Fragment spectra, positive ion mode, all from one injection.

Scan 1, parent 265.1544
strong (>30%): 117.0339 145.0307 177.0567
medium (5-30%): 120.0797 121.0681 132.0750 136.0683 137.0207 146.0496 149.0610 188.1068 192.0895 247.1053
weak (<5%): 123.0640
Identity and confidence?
Feruloylputrescine, COc1cc(C=CC(=O)NCCCCN)ccc1O; C14H20N2O3, [M+H]+. No standard was run. Class: Cinnamic acids and derivatives. Estimated probability 0.92. Observed at 42 s.
Candidates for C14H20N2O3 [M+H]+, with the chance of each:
- Feruloylputrescine, COc1cc(C=CC(=O)NCCCCN)ccc1O: 0.92
- none of these: 0.08
Peaks:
- 117.0339 C8H5O+ (C6H16N2O2 lost)
- 120.0797 C8H10N+ (C6H11NO3 lost)
- 145.0307 C9H5O2+ (C5H16N2O lost)
- 149.0610 C9H9O2+ (piece *C=Cc1ccc(O)c(OC)c1)
- 177.0567 C10H9O3+ feruloyl acylium
- 188.1068 C12H14NO+ (C2H7NO2 lost)

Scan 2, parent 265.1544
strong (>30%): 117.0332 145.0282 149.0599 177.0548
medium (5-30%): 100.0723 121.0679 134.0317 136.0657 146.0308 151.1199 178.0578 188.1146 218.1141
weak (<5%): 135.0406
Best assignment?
Feruloylputrescine, COc1cc(C=CC(=O)NCCCCN)ccc1O; C14H20N2O3, [M+H]+. No standard was run. Class: Cinnamic acids and derivatives. Estimated probability 0.94. Observed at 44 s.
Candidates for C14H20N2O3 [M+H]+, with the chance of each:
- Feruloylputrescine, COc1cc(C=CC(=O)NCCCCN)ccc1O: 0.94
- none of these: 0.06
Peaks:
- 117.0332 C8H5O+ (C6H16N2O2 lost)
- 145.0282 C9H5O2+ (C5H16N2O lost)
- 149.0599 C9H9O2+ (piece *C=Cc1ccc(O)c(OC)c1)
- 177.0548 C10H9O3+ feruloyl acylium

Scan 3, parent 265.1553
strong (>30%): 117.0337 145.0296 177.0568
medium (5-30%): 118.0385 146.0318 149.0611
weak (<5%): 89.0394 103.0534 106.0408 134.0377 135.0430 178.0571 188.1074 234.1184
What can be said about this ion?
Feruloylputrescine, COc1cc(C=CC(=O)NCCCCN)ccc1O; C14H20N2O3, [M+H]+. No standard was run. Class: Cinnamic acids and derivatives. Estimated probability 0.96. Observed at 63 s.
Candidates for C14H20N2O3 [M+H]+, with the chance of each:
- Feruloylputrescine, COc1cc(C=CC(=O)NCCCCN)ccc1O: 0.96
- none of these: 0.04
Peaks:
- 89.0394 C7H5+ (C7H16N2O3 lost)
- 117.0337 C8H5O+ (C6H16N2O2 lost)
- 145.0296 C9H5O2+ (C5H16N2O lost)
- 149.0611 C9H9O2+ (piece *C=Cc1ccc(O)c(OC)c1)
- 177.0568 C10H9O3+ feruloyl acylium

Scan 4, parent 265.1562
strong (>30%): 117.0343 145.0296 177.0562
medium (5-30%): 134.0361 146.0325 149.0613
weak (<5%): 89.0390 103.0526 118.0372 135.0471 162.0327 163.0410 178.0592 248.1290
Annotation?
Feruloylputrescine, COc1cc(C=CC(=O)NCCCCN)ccc1O; C14H20N2O3, [M+H]+. No standard was run. Class: Cinnamic acids and derivatives. Estimated probability 0.96. Observed at 65 s.
Candidates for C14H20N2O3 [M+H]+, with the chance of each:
- Feruloylputrescine, COc1cc(C=CC(=O)NCCCCN)ccc1O: 0.96
- none of these: 0.04
Peaks:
- 89.0390 C7H5+ (C7H16N2O3 lost)
- 117.0343 C8H5O+ (C6H16N2O2 lost)
- 145.0296 C9H5O2+ (C5H16N2O lost)
- 149.0613 C9H9O2+ (piece *C=Cc1ccc(O)c(OC)c1)
- 177.0562 C10H9O3+ feruloyl acylium

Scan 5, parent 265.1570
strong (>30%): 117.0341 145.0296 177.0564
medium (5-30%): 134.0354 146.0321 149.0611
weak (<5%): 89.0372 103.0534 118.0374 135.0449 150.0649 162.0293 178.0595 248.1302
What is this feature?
Feruloylputrescine, COc1cc(C=CC(=O)NCCCCN)ccc1O; C14H20N2O3, [M+H]+. No standard was run. Class: Cinnamic acids and derivatives. Estimated probability 0.96. Observed at 68 s.
Candidates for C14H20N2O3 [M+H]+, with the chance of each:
- Feruloylputrescine, COc1cc(C=CC(=O)NCCCCN)ccc1O: 0.96
- none of these: 0.04
Peaks:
- 117.0341 C8H5O+ (C6H16N2O2 lost)
- 145.0296 C9H5O2+ (C5H16N2O lost)
- 149.0611 C9H9O2+ (piece *C=Cc1ccc(O)c(OC)c1)
- 177.0564 C10H9O3+ feruloyl acylium

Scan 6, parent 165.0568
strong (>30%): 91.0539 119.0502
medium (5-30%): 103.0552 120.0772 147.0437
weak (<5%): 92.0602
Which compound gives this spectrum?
Ion formula C9H9O3+; adduct and structure open. Class: Cinnamic acids and derivatives. Estimated probability 1.00. Observed at 85 s.
Peaks:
- 91.0539 C7H7+ (C2H2O3 lost)
- 103.0552 C8H7+ (CH2O3 lost)
- 119.0502 C8H7O+ (CH2O2 lost)
- 147.0437 C9H7O2+ (H2O lost)

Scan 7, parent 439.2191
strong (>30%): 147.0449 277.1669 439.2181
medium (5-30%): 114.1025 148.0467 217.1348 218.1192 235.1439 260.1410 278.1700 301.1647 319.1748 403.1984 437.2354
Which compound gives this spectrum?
Ion C20H31N4O7+, likely [M+H]+ of C20H30N4O7; structure open. Class: Cinnamic acids and derivatives. Estimated probability 0.98. Observed at 85 s.
Candidates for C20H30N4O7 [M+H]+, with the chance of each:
- N=C(NCCCCNC(=O)C=Cc1ccc(O)cc1)NC1OC(CO)C(O)C(O)C1O (in silico): 0.15
- none of these: 0.85
Peaks:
- 114.1025 C5H12N3+
- 147.0449 C9H7O2+
- 217.1348 C13H17N2O+
- 218.1192 C13H16NO2+
- 235.1439 C13H19N2O2+
- 260.1410 C14H18N3O2+ (C6H13NO5 lost)
- 277.1669 C14H21N4O2+ (C6H10O5 lost)
- 403.1984 C20H27N4O5+ (2 H2O lost)
- 439.2181 precursor

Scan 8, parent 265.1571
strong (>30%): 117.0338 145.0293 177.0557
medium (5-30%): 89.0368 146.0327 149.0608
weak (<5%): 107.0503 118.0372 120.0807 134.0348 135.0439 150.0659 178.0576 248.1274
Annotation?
Feruloylputrescine, COc1cc(C=CC(=O)NCCCCN)ccc1O; C14H20N2O3, [M+H]+. No standard was run. Class: Cinnamic acids and derivatives. Estimated probability 0.96. Observed at 89 s.
Candidates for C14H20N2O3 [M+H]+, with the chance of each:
- Feruloylputrescine, COc1cc(C=CC(=O)NCCCCN)ccc1O: 0.96
- none of these: 0.04
Peaks:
- 89.0368 C2H5N2O2+ (C12H16O lost)
- 117.0338 C8H5O+ (C6H16N2O2 lost)
- 120.0807 C8H10N+ (C6H11NO3 lost)
- 145.0293 C9H5O2+ (C5H16N2O lost)
- 149.0608 C9H9O2+ (piece *C=Cc1ccc(O)c(OC)c1)
- 177.0557 C10H9O3+ feruloyl acylium

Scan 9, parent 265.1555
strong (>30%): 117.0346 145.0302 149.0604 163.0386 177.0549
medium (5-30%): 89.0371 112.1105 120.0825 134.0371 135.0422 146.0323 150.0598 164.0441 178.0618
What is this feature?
Feruloylputrescine, COc1cc(C=CC(=O)NCCCCN)ccc1O; C14H20N2O3, [M+H]+. No standard was run. Class: Cinnamic acids and derivatives. Estimated probability 0.92. Observed at 94 s.
Candidates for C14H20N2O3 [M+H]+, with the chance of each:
- Feruloylputrescine, COc1cc(C=CC(=O)NCCCCN)ccc1O: 0.92
- none of these: 0.08
Peaks:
- 89.0371 C7H5+ (C7H16N2O3 lost)
- 117.0346 C8H5O+ (C6H16N2O2 lost)
- 120.0825 C8H10N+ (C6H11NO3 lost)
- 145.0302 C9H5O2+ (C5H16N2O lost)
- 149.0604 C9H9O2+ (piece *C=Cc1ccc(O)c(OC)c1)
- 163.0386 C9H7O3+ caffeoyl acylium
- 177.0549 C10H9O3+ feruloyl acylium

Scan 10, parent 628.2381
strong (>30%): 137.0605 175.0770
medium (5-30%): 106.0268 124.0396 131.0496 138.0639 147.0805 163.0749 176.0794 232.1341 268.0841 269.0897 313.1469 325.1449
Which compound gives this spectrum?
Ion formula C32H38NO12+; adduct and structure open. Estimated probability 0.92. Observed at 133 s.
Peaks:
- 124.0396 C6H6NO2+
- 131.0496 C9H7O+
- 137.0605 C8H9O2+
- 147.0805 C10H11O+
- 163.0749 C10H11O2+
- 175.0770 C11H11O2+
- 232.1341 C14H18NO2+
- 268.0841 C12H14NO6+
- 325.1449 C20H21O4+

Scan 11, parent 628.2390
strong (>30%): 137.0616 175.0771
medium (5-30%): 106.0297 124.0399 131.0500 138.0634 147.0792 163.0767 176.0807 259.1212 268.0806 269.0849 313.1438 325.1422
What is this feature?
Ion formula C32H38NO12+; adduct and structure open. Estimated probability 0.92. Observed at 136 s.
Peaks:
- 106.0297 C6H4NO+
- 124.0399 C6H6NO2+
- 131.0500 C9H7O+
- 137.0616 C8H9O2+
- 147.0792 C10H11O+
- 163.0767 C10H11O2+
- 175.0771 C11H11O2+
- 268.0806 C12H14NO6+
- 313.1438 C19H21O4+
- 325.1422 C20H21O4+

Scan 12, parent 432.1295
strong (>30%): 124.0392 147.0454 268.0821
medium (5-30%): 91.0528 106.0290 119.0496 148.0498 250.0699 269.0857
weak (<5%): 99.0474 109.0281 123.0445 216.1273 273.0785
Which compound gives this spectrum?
Ion C21H22NO9+, likely [M+H]+ of C21H21NO9; structure open. Estimated probability 0.91. Observed at 138 s.
Candidates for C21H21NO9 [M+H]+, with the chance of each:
- O=C(C=Cc1ccc(O)cc1)OC1OC(COC(=O)c2cccnc2)C(O)C(O)C1O (in silico): 0.15
- O=C(C=Cc1ccc(O)cc1)OCC1OC(OC(=O)c2cccnc2)C(O)C(O)C1O (in silico): 0.04
- none of these: 0.81
Peaks:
- 91.0528 C7H7+
- 106.0290 C6H4NO+
- 119.0496 C8H7O+
- 123.0445 C7H7O2+
- 124.0392 C6H6NO2+
- 147.0454 C9H7O2+
- 268.0821 C12H14NO6+ (C9H8O3 lost)

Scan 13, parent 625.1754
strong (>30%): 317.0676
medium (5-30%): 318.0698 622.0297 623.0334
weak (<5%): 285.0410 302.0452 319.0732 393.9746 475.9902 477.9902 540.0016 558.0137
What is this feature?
Ion formula C28H33O16+; adduct and structure open. Class: Flavonoids. Estimated probability 1.00. Observed at 142 s.
Peaks:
- 317.0676 C16H13O7+

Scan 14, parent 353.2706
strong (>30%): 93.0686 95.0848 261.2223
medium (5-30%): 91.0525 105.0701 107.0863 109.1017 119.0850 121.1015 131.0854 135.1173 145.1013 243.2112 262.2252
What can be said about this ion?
Ion C21H37O4+, likely [M+H]+ of C21H36O4; structure open. Class: Fatty Acyls. Estimated probability 0.98. Observed at 304 s.
Peaks:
- 93.0686 C7H9+
- 95.0848 C7H11+
- 105.0701 C8H9+
- 107.0863 C8H11+
- 109.1017 C8H13+
- 119.0850 C9H11+
- 121.1015 C9H13+
- 131.0854 C10H11+
- 135.1173 C10H15+
- 145.1013 C11H13+
- 243.2112 C18H27+ (C3H10O4 lost)
- 261.2223 C18H29O+ (C3H8O3 lost)

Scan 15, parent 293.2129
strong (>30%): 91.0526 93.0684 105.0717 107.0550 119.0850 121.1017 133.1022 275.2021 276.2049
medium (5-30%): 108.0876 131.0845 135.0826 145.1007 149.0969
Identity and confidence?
Ion formula C18H29O3+; adduct and structure open. Estimated probability 0.96. Observed at 317 s.
Candidates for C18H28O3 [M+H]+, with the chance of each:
- FA 18:4+1O, CCC=CCC1C(=O)C=CC1CCCCCCCC(=O)O: 0.20
- 8-[3-oxo-2-[(E)-pent-2-enyl]cyclopenten-1-yl]octanoic acid, CCC=CCC1=C(CCCCCCCC(=O)O)CCC1=O: 0.04
- none of these: 0.76
Peaks:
- 93.0684 C7H9+
- 105.0717 C8H9+ (C10H20O3 lost)
- 119.0850 C9H11+ (C9H18O3 lost)
- 121.1017 C9H13+ (C9H16O3 lost)
- 131.0845 C10H11+ (C8H18O3 lost)
- 133.1022 C10H13+ (C8H16O3 lost)
- 135.0826 C9H11O+ (C9H18O2 lost)
- 145.1007 C11H13+ (C7H16O3 lost)
- 149.0969 C10H13O+ (C8H16O2 lost)
- 275.2021 C18H27O2+ (H2O lost)

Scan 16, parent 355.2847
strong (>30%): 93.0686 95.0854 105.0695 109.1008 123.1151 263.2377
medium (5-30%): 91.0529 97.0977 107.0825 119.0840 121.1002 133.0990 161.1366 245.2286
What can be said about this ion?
Ion C21H39O4+, likely [M+H]+ of C21H38O4; structure open. Class: Fatty Acyls. Estimated probability 0.92. Observed at 321 s.
Peaks:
- 91.0529 C7H7+
- 93.0686 C7H9+
- 95.0854 C7H11+
- 105.0695 C8H9+
- 109.1008 C8H13+
- 121.1002 C9H13+
- 245.2286 C18H29+ (C3H10O4 lost)
- 263.2377 C18H31O+ (C3H8O3 lost)

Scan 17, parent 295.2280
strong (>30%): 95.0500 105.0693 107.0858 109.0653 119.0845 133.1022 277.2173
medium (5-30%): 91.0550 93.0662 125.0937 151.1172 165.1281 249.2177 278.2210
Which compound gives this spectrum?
Ion formula C18H31O3+; adduct and structure open. Estimated probability 0.99. Observed at 337 s.
Peaks:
- 91.0550 C7H7+
- 95.0500 C6H7O+
- 105.0693 C8H9+ (C10H22O3 lost)
- 107.0858 C8H11+ (C10H20O3 lost)
- 109.0653 C7H9O+ (C11H22O2 lost)
- 119.0845 C9H11+ (C9H20O3 lost)
- 133.1022 C10H13+ (C8H18O3 lost)
- 165.1281 C11H17O+ (C7H14O2 lost)
- 277.2173 C18H29O2+ (H2O lost)

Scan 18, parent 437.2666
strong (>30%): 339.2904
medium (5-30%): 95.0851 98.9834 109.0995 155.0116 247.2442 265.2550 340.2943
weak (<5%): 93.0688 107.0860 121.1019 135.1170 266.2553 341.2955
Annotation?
Ion C21H42O7P+, likely [M+H]+ of C21H41O7P; structure open. Class: Glycerophospholipids. Estimated probability 0.99. Observed at 343 s.
Peaks:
- 95.0851 C7H11+
- 98.9834 H4O4P+
- 107.0860 C8H11+
- 247.2442 C18H31+ (C3H11O7P lost)
- 265.2550 C18H33O+ (C3H9O6P lost)
- 339.2904 C21H39O3+ (H3PO4 lost)

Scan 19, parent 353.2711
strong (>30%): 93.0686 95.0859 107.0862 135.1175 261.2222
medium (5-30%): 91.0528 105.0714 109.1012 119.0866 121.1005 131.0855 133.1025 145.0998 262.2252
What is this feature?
Ion C21H37O4+, likely [M+H]+ of C21H36O4; structure open. Class: Fatty Acyls. Estimated probability 0.97. Observed at 352 s.
Peaks:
- 91.0528 C7H7+
- 93.0686 C7H9+
- 95.0859 C7H11+
- 105.0714 C8H9+
- 107.0862 C8H11+
- 109.1012 C8H13+
- 119.0866 C9H11+
- 121.1005 C9H13+
- 131.0855 C10H11+
- 133.1025 C10H13+
- 135.1175 C10H15+
- 261.2222 C18H29O+ (C3H8O3 lost)

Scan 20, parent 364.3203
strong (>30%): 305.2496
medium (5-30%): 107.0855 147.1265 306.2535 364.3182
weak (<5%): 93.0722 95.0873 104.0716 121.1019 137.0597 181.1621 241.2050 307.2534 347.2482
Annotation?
Ion C23H42NO2+, likely [M]+ of C23H42NO2; structure open. Class: Organonitrogen compounds. Estimated probability 0.94. Observed at 360 s.
Peaks:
- 107.0855 C8H11+
- 121.1019 C9H13+
- 305.2496 C20H33O2+ (C3H9N lost)
- 364.3182 precursor

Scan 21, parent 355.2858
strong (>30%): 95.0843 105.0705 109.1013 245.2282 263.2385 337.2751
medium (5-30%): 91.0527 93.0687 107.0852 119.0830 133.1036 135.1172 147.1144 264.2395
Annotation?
Ion C21H39O4+, likely [M+H]+ of C21H38O4; structure open. Class: Fatty Acyls. Estimated probability 0.93. Observed at 377 s.
Peaks:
- 91.0527 C7H7+
- 93.0687 C7H9+
- 95.0843 C7H11+
- 105.0705 C8H9+
- 107.0852 C8H11+
- 109.1013 C8H13+
- 133.1036 C10H13+
- 135.1172 C10H15+
- 245.2282 C18H29+ (C3H10O4 lost)
- 263.2385 C18H31O+ (C3H8O3 lost)
- 337.2751 C21H37O3+ (H2O lost)

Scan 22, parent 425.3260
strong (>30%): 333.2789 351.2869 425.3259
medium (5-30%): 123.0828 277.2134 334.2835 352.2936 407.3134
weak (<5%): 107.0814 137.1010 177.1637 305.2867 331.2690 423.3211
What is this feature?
Ion C25H45O5+, likely [M+H]+ of C25H44O5; structure open. Class: Fatty Acyls. Estimated probability 0.95. Observed at 416 s.
Candidates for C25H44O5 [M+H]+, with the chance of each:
- CCCCCc1oc(CCCCCCCCCCC(=O)OCC(O)CO)c(C)c1C (in silico): 0.16
- CCCCCc1oc(CCCCCCCCCCC(=O)OC(CO)CO)c(C)c1C (in silico): 0.05
- none of these: 0.79
Peaks:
- 123.0828 C8H11O+
- 333.2789 C22H37O2+ (C3H8O3 lost)
- 351.2869 C22H39O3+ (C3H6O2 lost)
- 407.3134 C25H43O4+ (H2O lost)

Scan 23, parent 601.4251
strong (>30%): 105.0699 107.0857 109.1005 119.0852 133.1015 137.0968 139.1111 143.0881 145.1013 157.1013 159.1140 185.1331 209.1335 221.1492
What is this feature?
Ion formula C40H57O4+; adduct and structure open. Class: Prenol lipids. Estimated probability 1.00. Observed at 432 s.
Peaks:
- 105.0699 C8H9+
- 107.0857 C8H11+
- 109.1005 C8H13+
- 119.0852 C9H11+
- 133.1015 C10H13+
- 137.0968 C9H13O+
- 139.1111 C9H15O+
- 145.1013 C11H13+
- 157.1013 C12H13+
- 185.1331 C14H17+
- 209.1335 C16H17+

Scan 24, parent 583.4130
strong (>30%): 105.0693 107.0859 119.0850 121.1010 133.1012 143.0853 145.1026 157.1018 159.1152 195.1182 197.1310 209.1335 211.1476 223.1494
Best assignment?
Ion formula C40H55O3+; adduct and structure open. Class: Prenol lipids. Estimated probability 0.95. Observed at 435 s.
Peaks:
- 105.0693 C8H9+
- 107.0859 C8H11+
- 119.0850 C9H11+
- 121.1010 C9H13+
- 133.1012 C10H13+
- 143.0853 C11H11+
- 145.1026 C11H13+
- 157.1018 C12H13+
- 195.1182 C15H15+
- 197.1310 C15H17+
- 209.1335 C16H17+
- 211.1476 C16H19+
- 223.1494 C17H19+

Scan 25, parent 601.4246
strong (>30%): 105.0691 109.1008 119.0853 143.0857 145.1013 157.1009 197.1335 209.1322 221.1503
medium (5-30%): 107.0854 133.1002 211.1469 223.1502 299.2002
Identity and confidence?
Ion formula C40H57O4+; adduct and structure open. Class: Prenol lipids. Estimated probability 1.00. Observed at 435 s.
Peaks:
- 105.0691 C8H9+
- 107.0854 C8H11+
- 109.1008 C8H13+
- 119.0853 C9H11+
- 133.1002 C10H13+
- 143.0857 C11H11+
- 145.1013 C11H13+
- 157.1009 C12H13+
- 197.1335 C15H17+
- 209.1322 C16H17+
- 211.1469 C16H19+
- 223.1502 C17H19+
- 299.2002 C20H27O2+

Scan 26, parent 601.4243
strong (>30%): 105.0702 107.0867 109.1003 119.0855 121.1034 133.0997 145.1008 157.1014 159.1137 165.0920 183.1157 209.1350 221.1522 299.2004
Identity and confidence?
Ion formula C40H57O4+; adduct and structure open. Class: Prenol lipids. Estimated probability 1.00. Observed at 437 s.
Peaks:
- 105.0702 C8H9+
- 107.0867 C8H11+
- 109.1003 C8H13+
- 119.0855 C9H11+
- 121.1034 C9H13+
- 145.1008 C11H13+
- 157.1014 C12H13+
- 165.0920 C10H13O2+
- 183.1157 C14H15+
- 209.1350 C16H17+
- 221.1522 C14H21O2+
- 299.2004 C20H27O2+

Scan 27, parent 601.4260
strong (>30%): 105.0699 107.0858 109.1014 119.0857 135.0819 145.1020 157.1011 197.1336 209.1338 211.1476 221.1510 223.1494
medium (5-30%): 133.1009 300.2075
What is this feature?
Ion formula C40H57O4+; adduct and structure open. Class: Prenol lipids. Estimated probability 1.00. Observed at 445 s.
Peaks:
- 105.0699 C8H9+
- 107.0858 C8H11+
- 109.1014 C8H13+
- 119.0857 C9H11+
- 133.1009 C10H13+
- 135.0819 C9H11O+
- 145.1020 C11H13+
- 157.1011 C12H13+
- 197.1336 C15H17+
- 209.1338 C16H17+
- 211.1476 C16H19+
- 223.1494 C17H19+

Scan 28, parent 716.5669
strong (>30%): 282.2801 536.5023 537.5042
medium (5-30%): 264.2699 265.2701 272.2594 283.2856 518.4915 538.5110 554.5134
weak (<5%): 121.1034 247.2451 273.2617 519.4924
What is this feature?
Ion C40H78NO9+, likely [M+H]+ of C40H77NO9; structure open. Class: Sphingolipids. Estimated probability 0.98. Observed at 498 s.
Peaks:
- 264.2699 C18H34N+
- 272.2594 C16H34NO2+
- 282.2801 C18H36NO+
- 518.4915 C34H64NO2+ (C6H14O7 lost)
- 536.5023 C34H66NO3+ (C6H12O6 lost)
- 554.5134 C34H68NO4+ (C6H10O5 lost)

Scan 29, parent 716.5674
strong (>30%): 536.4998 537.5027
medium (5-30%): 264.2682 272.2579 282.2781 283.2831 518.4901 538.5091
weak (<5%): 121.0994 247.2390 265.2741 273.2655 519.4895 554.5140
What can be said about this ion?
Ion C40H78NO9+, likely [M+H]+ of C40H77NO9; structure open. Class: Sphingolipids. Estimated probability 0.99. Observed at 499 s.
Peaks:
- 264.2682 C18H34N+
- 272.2579 C16H34NO2+
- 282.2781 C18H36NO+
- 518.4901 C34H64NO2+ (C6H14O7 lost)

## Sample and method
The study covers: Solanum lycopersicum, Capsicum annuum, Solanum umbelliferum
Mass spectrometer: micrOTOF-Q II
Material: fruit
Extract: ethyl acetate:methanol:water 2:2:1
Study: 3D Nightshades MTQ
Keywords: Plant, Metabolomics, Untargeted Metabolomics, GNPS, Nightshade
Repository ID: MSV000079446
